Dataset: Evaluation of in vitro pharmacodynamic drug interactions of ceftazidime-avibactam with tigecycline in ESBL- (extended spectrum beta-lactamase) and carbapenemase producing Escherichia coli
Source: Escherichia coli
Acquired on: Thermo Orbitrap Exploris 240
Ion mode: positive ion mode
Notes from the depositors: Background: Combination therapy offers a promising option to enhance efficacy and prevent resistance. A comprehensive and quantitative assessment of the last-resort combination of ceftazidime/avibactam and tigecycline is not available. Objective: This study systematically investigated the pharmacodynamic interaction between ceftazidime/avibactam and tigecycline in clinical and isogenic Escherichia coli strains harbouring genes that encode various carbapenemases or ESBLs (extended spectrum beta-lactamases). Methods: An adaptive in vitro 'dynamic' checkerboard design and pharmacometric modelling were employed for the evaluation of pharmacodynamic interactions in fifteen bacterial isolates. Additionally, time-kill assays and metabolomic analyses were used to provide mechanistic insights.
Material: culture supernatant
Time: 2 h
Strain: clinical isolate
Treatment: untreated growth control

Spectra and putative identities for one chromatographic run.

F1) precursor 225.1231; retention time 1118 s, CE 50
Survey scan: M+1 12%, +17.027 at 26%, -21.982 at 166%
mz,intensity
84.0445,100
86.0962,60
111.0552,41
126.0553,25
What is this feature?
Composition C11H17N2O3+; not identified further.
Assigned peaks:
  84.0445 = C4H6NO+
  86.0962 = C5H12N+
  111.0552 = C5H7N2O+
  126.0553 = C6H8NO2+ (C5H9NO lost)
Possible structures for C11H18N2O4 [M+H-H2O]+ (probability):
  Pyroglutamylleucine, CC(C)CC(NC(=O)C1CCC(=O)N1)C(=O)O (15%)
  not listed (85%)

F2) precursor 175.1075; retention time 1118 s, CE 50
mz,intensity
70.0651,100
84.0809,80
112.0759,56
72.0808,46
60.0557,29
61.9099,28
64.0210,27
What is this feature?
Composition C7H15N2O3+; not identified further. Class: Carboxylic acids and derivatives.
Assigned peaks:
  70.0651 = C4H8N+
  72.0808 = C4H10N+
  84.0809 = C5H10N+ (C2H5NO3 lost)
  112.0759 = C6H10NO+ (CH5NO2 lost)
Possible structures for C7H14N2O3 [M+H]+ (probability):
  N-epsilon-Formyl-L-lysine, NC(CCCCNC=O)C(=O)O (19%)
  not listed (81%)

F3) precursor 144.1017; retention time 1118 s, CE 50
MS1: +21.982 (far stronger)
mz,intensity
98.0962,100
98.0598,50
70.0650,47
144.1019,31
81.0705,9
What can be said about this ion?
Composition C7H14NO2+; not identified further.
Assigned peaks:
  70.0650 = C4H8N+ (C3H6O2 lost)
  81.0705 = C6H9+ (CH5NO2 lost)
  98.0598 = C5H8NO+ (C2H6O lost)
  98.0962 = C6H12N+ (CH2O2 lost)
  144.1019 = C7H14NO2+ (precursor)

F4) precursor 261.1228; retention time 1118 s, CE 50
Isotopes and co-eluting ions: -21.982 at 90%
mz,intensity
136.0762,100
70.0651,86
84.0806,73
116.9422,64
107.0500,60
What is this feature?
[M+H]+ of C14H16N2O3: cyclo(tyrosyl-prolyl), O=C1NC(Cc2ccc(O)cc2)C(=O)N2CCCC12, or an isomer much like it. Class: Carboxylic acids and derivatives.
Assigned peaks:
  70.0651 = C4H8N+
  84.0806 = C5H10N+
  107.0500 = C7H7O+
  136.0762 = C8H10NO+
Possible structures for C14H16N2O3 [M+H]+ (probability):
  cyclo(tyrosyl-prolyl), O=C1NC(Cc2ccc(O)cc2)C(=O)N2CCCC12 (40%)
  not listed (60%)

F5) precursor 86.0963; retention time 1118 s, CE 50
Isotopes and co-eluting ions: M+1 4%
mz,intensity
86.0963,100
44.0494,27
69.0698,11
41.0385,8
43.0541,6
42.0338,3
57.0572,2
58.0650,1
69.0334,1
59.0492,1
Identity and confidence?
Composition C5H12N+; not identified further.
Assigned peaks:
  41.0385 = C3H5+ (C2H7N lost)
  42.0338 = C2H4N+ (C3H8 lost)
  43.0541 = C3H7+ (C2H5N lost)
  44.0494 = C2H6N+ (C3H6 lost)
  69.0698 = C5H9+ (NH3 lost)
  86.0963 = C5H12N+ (precursor)

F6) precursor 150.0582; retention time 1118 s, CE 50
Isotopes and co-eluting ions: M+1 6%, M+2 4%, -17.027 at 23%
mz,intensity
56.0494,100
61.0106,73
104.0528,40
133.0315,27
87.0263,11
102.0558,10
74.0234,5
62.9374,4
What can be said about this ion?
Neutral formula C5H11NO2S ([M+H]+); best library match Methionine, SMILES S(C)CCC(N)C(=O)O.
Assigned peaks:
  56.0494 = C3H6N+ (C2H6O2S lost)
  61.0106 = C2H5S+ (C3H7NO2 lost)
  74.0234 = C2H4NO2+ (C3H8S lost)
  87.0263 = C4H7S+ (CH5NO2 lost)
  102.0558 = C4H8NO2+ (CH4S lost)
  104.0528 = C4H10NS+ (CH2O2 lost)
  133.0315 = C5H9O2S+ (NH3 lost)

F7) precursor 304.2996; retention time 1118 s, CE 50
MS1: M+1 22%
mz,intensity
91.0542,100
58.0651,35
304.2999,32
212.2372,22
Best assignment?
[M]+ of C21H38N: Benzododecinium, CCCCCCCCCCCC[N+](C)(C)Cc1ccccc1, or an isomer much like it.
Assigned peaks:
  58.0651 = C3H8N+
  91.0542 = C7H7+
  212.2372 = C14H30N+ (C7H8 lost)
  304.2999 = C21H38N+ (precursor)
Possible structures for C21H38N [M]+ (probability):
  Benzododecinium, CCCCCCCCCCCC[N+](C)(C)Cc1ccccc1 (97%)
  not listed (3%)

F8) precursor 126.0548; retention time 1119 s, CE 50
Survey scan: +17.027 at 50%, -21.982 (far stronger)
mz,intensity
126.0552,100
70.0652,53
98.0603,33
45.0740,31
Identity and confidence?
Composition C6H8NO2+; not identified further.
Assigned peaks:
  70.0652 = C4H8N+ (C2O2 lost)
  98.0603 = C5H8NO+ (CO lost)
  126.0552 = C6H8NO2+ (precursor)

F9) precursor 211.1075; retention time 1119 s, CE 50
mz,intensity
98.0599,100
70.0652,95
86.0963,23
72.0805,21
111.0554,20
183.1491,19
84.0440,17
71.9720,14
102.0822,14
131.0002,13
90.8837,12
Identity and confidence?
Composition C10H15N2O3+; not identified further.
Assigned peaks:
  70.0652 = C4H8N+
  72.0805 = C4H10N+
  84.0440 = C4H6NO+
  86.0963 = C5H12N+
  98.0599 = C5H8NO+
  111.0554 = C5H7N2O+
Possible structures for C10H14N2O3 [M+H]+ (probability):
  Cyclic-Pro-hyp, O=C1C2CC(O)CN2C(=O)C2CCCN12 (10%)
  not listed (90%)

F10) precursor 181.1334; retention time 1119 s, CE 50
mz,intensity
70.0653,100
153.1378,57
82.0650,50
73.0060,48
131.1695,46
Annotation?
Composition C10H17N2O+; not identified further.
Assigned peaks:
  70.0653 = C4H8N+
  82.0650 = C5H8N+ (C5H9NO lost)
  153.1378 = C9H17N2+ (CO lost)

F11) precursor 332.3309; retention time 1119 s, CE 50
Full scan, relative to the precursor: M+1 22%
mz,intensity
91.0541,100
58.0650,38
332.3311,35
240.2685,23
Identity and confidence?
[M]+ of C23H42N: Benzyl-dimethyl-tetradecylammonium, CCCCCCCCCCCCCC[N+](C)(C)Cc1ccccc1, or an isomer much like it.
Assigned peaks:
  58.0650 = C3H8N+
  91.0541 = C7H7+
  240.2685 = C16H34N+ (C7H8 lost)
  332.3311 = C23H42N+ (precursor)
Possible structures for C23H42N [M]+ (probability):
  Benzyl-dimethyl-tetradecylammonium, CCCCCCCCCCCCCC[N+](C)(C)Cc1ccccc1 (97%)
  not listed (3%)

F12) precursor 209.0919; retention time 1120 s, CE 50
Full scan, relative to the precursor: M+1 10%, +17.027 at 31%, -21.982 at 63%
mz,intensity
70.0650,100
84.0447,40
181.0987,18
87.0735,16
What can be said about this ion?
Composition C10H13N2O3+; not identified further.
Assigned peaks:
  70.0650 = C4H8N+
  84.0447 = C4H6NO+
Possible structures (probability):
  1,7-diazatricyclo[7.3.0.03,7]dodecane-2,6,8-trione, O=C1C2CCC(=O)N2C(=O)C2CCCN12 as [M+H]+ (21%)
  Cyclo(Pro-Glu), O=C(O)CCC1NC(=O)C2CCCN2C1=O as [M+H-H2O]+ (10%)
  PyroGlu-Pro, O=C1CCC(C(=O)N2CCCC2C(=O)O)N1 as [M+H-H2O]+ (6%)
  not listed (63%)

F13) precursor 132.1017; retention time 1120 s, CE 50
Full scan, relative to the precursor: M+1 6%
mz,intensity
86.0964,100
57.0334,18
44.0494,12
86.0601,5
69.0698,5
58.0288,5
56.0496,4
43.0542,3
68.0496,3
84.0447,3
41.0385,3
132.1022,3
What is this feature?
Level 3: C6H13NO2 | [M+H]+ | Leucine or isomer | CC(C)CC(N)C(=O)O Could also be Norleucine (CCCCC(N)C(=O)O).
Assigned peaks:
  41.0385 = C3H5+ (C3H9NO2 lost)
  43.0542 = C3H7+ (C3H7NO2 lost)
  44.0494 = C2H6N+ (C4H8O2 lost)
  69.0698 = C5H9+ (CH5NO2 lost)
  86.0964 = C5H12N+ (CH2O2 lost)
  132.1022 = C6H14NO2+ (precursor)

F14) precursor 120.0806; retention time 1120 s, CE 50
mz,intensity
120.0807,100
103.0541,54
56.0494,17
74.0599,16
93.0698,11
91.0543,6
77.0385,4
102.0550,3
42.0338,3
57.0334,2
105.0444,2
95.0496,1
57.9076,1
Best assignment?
Composition C8H10N+; not identified further. Possibly formed in the source.
Assigned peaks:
  42.0338 = C2H4N+ (C6H6 lost)
  56.0494 = C3H6N+ (C5H4 lost)
  77.0385 = C6H5+ (C2H5N lost)
  91.0543 = C7H7+ (CH3N lost)
  93.0698 = C7H9+ (HCN lost)
  103.0541 = C8H7+ (NH3 lost)
  120.0807 = C8H10N+ (precursor)

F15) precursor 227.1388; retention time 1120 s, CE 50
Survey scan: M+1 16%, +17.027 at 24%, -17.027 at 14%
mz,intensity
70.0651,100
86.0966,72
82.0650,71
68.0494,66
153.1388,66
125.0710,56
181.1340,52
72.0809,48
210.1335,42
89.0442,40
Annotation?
Ion C11H19N2O3+, likely [M+H]+ of C11H18N2O3; structure open.
Assigned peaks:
  68.0494 = C4H6N+
  70.0651 = C4H8N+
  72.0809 = C4H10N+
  82.0650 = C5H8N+
  86.0966 = C5H12N+
  125.0710 = C6H9N2O+
  153.1388 = C9H17N2+ (C2H2O3 lost)
  181.1340 = C10H17N2O+ (CH2O2 lost)
Possible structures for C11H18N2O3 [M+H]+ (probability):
  cyclo(L-Leu-L-4-Hyp), CC(C)CC1NC(=O)C2CC(O)CN2C1=O (12%)
  CC(C)CC1NC(=O)C2C(O)CCN2C1=O (10%)
  CCC(C)C1NC(=O)C2C(O)CCN2C1=O (7%)
  CCC(C)C1NC(=O)C2CCC(O)N2C1=O (4%)
  Staphyloamide A, CCC(C)C1NC(=O)C2(O)CCCN2C1=O (4%)
  not listed (63%)

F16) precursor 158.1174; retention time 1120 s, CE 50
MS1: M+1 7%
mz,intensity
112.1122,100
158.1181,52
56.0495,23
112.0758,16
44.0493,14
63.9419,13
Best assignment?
Ion C8H16NO2+, likely [M+H]+ of C8H15NO2; structure open.
Assigned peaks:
  44.0493 = C2H6N+
  56.0495 = C3H6N+
  112.0758 = C6H10NO+ (C2H6O lost)
  112.1122 = C7H14N+ (CH2O2 lost)
  158.1181 = C8H16NO2+ (precursor)

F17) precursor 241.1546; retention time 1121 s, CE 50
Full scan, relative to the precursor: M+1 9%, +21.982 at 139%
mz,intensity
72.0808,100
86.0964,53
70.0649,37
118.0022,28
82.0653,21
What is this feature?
Composition C12H21N2O3+; not identified further.
Assigned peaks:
  70.0649 = C4H8N+
  72.0808 = C4H10N+
  82.0653 = C5H8N+
  86.0964 = C5H12N+

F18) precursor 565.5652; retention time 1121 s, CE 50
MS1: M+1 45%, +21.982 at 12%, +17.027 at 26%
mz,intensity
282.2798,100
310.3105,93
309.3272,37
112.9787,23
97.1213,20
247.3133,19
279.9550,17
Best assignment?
Ion C36H73N2O2+, likely [M+H]+ of C36H72N2O2; structure open.
Assigned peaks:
  282.2798 = C18H36NO+
  309.3272 = C20H41N2+
  310.3105 = C20H40NO+
Possible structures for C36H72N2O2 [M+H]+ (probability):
  N-[2-(hexadecanoylamino)ethyl]octadecanamide, CCCCCCCCCCCCCCCCCC(=O)NCCNC(=O)CCCCCCCCCCCCCCC (30%)
  CCCCCCCCCCCCCCCC(=O)NCCN(CC)C(=O)CCCCCCCCCCCCCCC (in silico) (5%)
  not listed (65%)

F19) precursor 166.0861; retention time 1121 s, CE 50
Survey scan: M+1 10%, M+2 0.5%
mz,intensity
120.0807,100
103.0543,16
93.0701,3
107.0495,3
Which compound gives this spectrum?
[M+H]+, C9H11NO2, NC(Cc1ccccc1)C(=O)O, Phenylalanine [level 2] Stereochemistry is not determined.
Assigned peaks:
  93.0701 = C7H9+ (C2H3NO2 lost)
  103.0543 = C8H7+ (CH5NO2 lost)
  107.0495 = C7H7O+ (C2H5NO lost)
  120.0807 = C8H10N+ (CH2O2 lost)

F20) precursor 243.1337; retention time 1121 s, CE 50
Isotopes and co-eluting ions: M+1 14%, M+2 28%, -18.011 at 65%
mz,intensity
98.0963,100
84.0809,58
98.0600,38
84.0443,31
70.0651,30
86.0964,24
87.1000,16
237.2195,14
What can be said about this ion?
Composition C11H19N2O4+; not identified further.
Assigned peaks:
  70.0651 = C4H8N+
  84.0443 = C4H6NO+
  84.0809 = C5H10N+
  86.0964 = C5H12N+
  98.0600 = C5H8NO+
  98.0963 = C6H12N+

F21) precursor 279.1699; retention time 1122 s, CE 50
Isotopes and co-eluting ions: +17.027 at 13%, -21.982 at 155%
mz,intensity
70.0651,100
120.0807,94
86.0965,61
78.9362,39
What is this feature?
Ion C15H23N2O3+, likely [M+H]+ of C15H22N2O3; structure open.
Assigned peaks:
  70.0651 = C4H8N+
  86.0965 = C5H12N+
  120.0807 = C8H10N+
Possible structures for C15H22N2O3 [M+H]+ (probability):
  H-Leu-Phe-OH, CC(C)CC(N)C(=O)NC(Cc1ccccc1)C(=O)O (4%)
  H-Ile-Phe, CCC(C)C(N)C(=O)NC(Cc1ccccc1)C(=O)O (4%)
  Phenylalanylisoleucine, CCC(C)C(NC(=O)C(N)Cc1ccccc1)C(=O)O (4%)
  H-Phe-Leu-OH, CC(C)CC(NC(=O)C(N)Cc1ccccc1)C(=O)O (4%)
  not listed (84%)

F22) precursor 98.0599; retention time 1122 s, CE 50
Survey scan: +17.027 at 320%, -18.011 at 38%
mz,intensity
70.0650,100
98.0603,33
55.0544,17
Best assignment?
Composition C5H8NO+; not identified further.
Assigned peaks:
  55.0544 = C4H7+ (HNCO lost)
  70.0650 = C4H8N+ (CO lost)
  98.0603 = C5H8NO+ (precursor)
Possible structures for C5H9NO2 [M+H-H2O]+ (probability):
  Proline, O=C(O)C1CCCN1 (18%)
  not listed (82%)
